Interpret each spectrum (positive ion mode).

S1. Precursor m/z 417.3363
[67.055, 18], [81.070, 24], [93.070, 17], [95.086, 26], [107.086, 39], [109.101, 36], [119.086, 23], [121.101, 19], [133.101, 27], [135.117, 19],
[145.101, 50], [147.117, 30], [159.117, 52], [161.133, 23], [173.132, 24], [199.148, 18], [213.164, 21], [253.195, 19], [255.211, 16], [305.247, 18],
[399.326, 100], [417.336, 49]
Ion formula C27H45O3+; adduct and structure open. Class: Steroids and steroid derivatives. (p = 1.00). Elutes at 300 s.
Annotated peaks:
67.055 = C5H7+
81.070 = C6H9+
93.070 = C7H9+
95.086 = C7H11+
107.086 = C8H11+
109.101 = C8H13+
119.086 = C9H11+
121.101 = C9H13+
133.101 = C10H13+
135.117 = C10H15+
145.101 = C11H13+
147.117 = C11H15+
159.117 = C12H15+
161.133 = C12H17+
173.132 = C13H17+
199.148 = C15H19+
213.164 = C16H21+
255.211 = C19H27+
305.247 = C20H33O2+
399.326 = C27H43O2+
417.336 = C27H45O3+ (precursor)

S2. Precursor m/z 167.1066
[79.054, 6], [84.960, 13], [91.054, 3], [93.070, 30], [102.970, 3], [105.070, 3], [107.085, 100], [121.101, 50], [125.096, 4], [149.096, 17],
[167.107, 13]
Ion formula C10H15O2+; adduct and structure open. (p = 1.00). Elutes at 298 s.
Annotated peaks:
79.054 = C6H7+
93.070 = C7H9+
107.085 = C8H11+
121.101 = C9H13+
149.096 = C10H13O+
167.107 = C10H15O2+ (precursor)

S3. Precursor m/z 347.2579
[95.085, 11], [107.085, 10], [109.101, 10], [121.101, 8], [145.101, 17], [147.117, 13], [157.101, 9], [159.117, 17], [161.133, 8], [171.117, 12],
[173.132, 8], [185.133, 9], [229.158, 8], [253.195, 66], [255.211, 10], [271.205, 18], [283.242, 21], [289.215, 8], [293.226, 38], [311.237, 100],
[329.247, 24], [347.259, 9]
Ion formula C22H35O3+; adduct and structure open. Class: Steroids and steroid derivatives. (p = 1.00). Elutes at 296 s.
Annotated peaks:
95.085 = C7H11+
107.085 = C8H11+
109.101 = C8H13+
121.101 = C9H13+
145.101 = C11H13+
147.117 = C11H15+
157.101 = C12H13+
159.117 = C12H15+
161.133 = C12H17+
171.117 = C13H15+
173.132 = C13H17+
185.133 = C14H17+
229.158 = C16H21O+
253.195 = C19H25+
255.211 = C19H27+
271.205 = C19H27O+
283.242 = C21H31+
293.226 = C22H29+
311.237 = C22H31O+
329.247 = C22H33O2+
347.259 = C22H35O3+ (precursor)
Chance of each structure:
CC12CCC(O)CC1(O)CCC1C2CCC2(C)C1CCC21CCC(O)O1 as [M+H-H2O]+, p=0.05
CC(C=O)C1CCC2C3CC4OC45CC(O)CCC5(C)C3CCC12C as [M+H]+ (in silico), p=0.04
CC(C=O)C1CCC2C3C(O)C=C4CC(O)CCC4(C)C3CCC12C as [M+H]+, p=0.03
something else, p=0.88

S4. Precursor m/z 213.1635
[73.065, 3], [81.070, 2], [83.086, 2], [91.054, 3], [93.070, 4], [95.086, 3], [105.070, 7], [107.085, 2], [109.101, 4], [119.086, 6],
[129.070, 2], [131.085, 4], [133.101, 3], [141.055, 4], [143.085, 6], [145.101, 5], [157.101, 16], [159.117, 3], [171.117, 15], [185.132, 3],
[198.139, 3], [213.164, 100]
Ion formula C16H21+; adduct and structure open. (p = 1.00). Elutes at 303 s.
Annotated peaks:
81.070 = C6H9+
83.086 = C6H11+
91.054 = C7H7+
93.070 = C7H9+
95.086 = C7H11+
105.070 = C8H9+
107.085 = C8H11+
109.101 = C8H13+
119.086 = C9H11+
129.070 = C10H9+
131.085 = C10H11+
133.101 = C10H13+
143.085 = C11H11+
145.101 = C11H13+
157.101 = C12H13+
159.117 = C12H15+
171.117 = C13H15+
185.132 = C14H17+
213.164 = C16H21+ (precursor)

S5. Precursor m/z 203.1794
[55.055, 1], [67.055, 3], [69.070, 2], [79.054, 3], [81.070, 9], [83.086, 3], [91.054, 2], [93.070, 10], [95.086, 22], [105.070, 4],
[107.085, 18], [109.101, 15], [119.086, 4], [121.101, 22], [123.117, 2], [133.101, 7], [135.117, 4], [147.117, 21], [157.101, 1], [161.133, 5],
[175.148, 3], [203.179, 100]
Ion formula C15H23+; adduct and structure open. (p = 1.00). Elutes at 298 s.
Annotated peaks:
55.055 = C4H7+
67.055 = C5H7+
69.070 = C5H9+
79.054 = C6H7+
81.070 = C6H9+
83.086 = C6H11+
91.054 = C7H7+
93.070 = C7H9+
95.086 = C7H11+
105.070 = C8H9+
107.085 = C8H11+
109.101 = C8H13+
119.086 = C9H11+
121.101 = C9H13+
123.117 = C9H15+
133.101 = C10H13+
135.117 = C10H15+
147.117 = C11H15+
161.133 = C12H17+
175.148 = C13H19+
203.179 = C15H23+ (precursor)

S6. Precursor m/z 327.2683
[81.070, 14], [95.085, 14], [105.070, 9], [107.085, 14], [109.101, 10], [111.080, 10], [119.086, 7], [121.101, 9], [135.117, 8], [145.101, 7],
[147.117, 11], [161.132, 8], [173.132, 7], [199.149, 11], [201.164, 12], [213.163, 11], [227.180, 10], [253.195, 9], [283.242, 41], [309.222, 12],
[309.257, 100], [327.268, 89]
Ion formula C23H35O+; adduct and structure open. Class: Steroids and steroid derivatives. (p = 0.99). Elutes at 299 s.
Annotated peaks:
81.070 = C6H9+
95.085 = C7H11+
105.070 = C8H9+
107.085 = C8H11+
109.101 = C8H13+
111.080 = C7H11O+
119.086 = C9H11+
121.101 = C9H13+
135.117 = C10H15+
145.101 = C11H13+
147.117 = C11H15+
161.132 = C12H17+
173.132 = C13H17+
199.149 = C15H19+
201.164 = C15H21+
213.163 = C16H21+
227.180 = C17H23+
253.195 = C19H25+
283.242 = C21H31+
309.257 = C23H33+
327.268 = C23H35O+ (precursor)
Chance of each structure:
C#CC(C)C1CCC2C3CC=C4CC(O)CCC4(C)C3CCC12C as [M+H]+, p=0.05
C=C1C=CCC23CCC4C(CCC5CC(O)CCC54C)C2CCC13 as [M+H]+, p=0.04
CC12CCC(O)CC1=CCC1C2CCC2(C)C(CCCC=O)CCC12 as [M+H-H2O]+, p=0.03
something else, p=0.88

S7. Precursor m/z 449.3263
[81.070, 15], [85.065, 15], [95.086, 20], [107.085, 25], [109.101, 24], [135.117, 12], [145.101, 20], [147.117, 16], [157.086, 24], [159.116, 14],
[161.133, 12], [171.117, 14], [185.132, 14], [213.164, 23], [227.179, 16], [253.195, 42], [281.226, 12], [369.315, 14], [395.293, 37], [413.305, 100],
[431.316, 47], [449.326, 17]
Ion formula C27H45O5+; adduct and structure open. Class: Steroids and steroid derivatives. (p = 1.00). Elutes at 302 s.
Annotated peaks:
81.070 = C6H9+
85.065 = C5H9O+
95.086 = C7H11+
107.085 = C8H11+
109.101 = C8H13+
135.117 = C10H15+
145.101 = C11H13+
147.117 = C11H15+
157.086 = C8H13O3+
159.116 = C12H15+
161.133 = C12H17+
171.117 = C13H15+
185.132 = C14H17+
213.164 = C16H21+
227.179 = C17H23+
369.315 = C26H41O+
395.293 = C27H39O2+
413.305 = C27H41O3+
431.316 = C27H43O4+
449.326 = C27H45O5+ (precursor)

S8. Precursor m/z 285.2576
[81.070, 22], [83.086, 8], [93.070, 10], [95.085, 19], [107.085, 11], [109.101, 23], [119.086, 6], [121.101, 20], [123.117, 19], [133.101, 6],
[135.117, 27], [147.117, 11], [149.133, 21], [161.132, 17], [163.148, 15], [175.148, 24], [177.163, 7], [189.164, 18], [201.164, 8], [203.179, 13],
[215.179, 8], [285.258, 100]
Ion formula C21H33+; adduct and structure open. Class: Steroids and steroid derivatives. (p = 1.00). Elutes at 299 s.
Annotated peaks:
81.070 = C6H9+
83.086 = C6H11+
93.070 = C7H9+
95.085 = C7H11+
107.085 = C8H11+
109.101 = C8H13+
119.086 = C9H11+
121.101 = C9H13+
123.117 = C9H15+
133.101 = C10H13+
135.117 = C10H15+
147.117 = C11H15+
149.133 = C11H17+
161.132 = C12H17+
163.148 = C12H19+
175.148 = C13H19+
177.163 = C13H21+
189.164 = C14H21+
201.164 = C15H21+
203.179 = C15H23+
215.179 = C16H23+
285.258 = C21H33+ (precursor)
Chance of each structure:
pregnanediol, CC(O)C1CCC2C3CCC4CC(O)CCC4(C)C3CCC12C as [M+H-2H2O]+, p=0.46
5alpha-pregnene-3beta-ol, C=CC1CCC2C3CCC4CC(O)CCC4(C)C3CCC12C as [M+H-H2O]+, p=0.04
something else, p=0.50

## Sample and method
Source given for the study: environmental samples
Mass spectrometer: Q Exactive
Study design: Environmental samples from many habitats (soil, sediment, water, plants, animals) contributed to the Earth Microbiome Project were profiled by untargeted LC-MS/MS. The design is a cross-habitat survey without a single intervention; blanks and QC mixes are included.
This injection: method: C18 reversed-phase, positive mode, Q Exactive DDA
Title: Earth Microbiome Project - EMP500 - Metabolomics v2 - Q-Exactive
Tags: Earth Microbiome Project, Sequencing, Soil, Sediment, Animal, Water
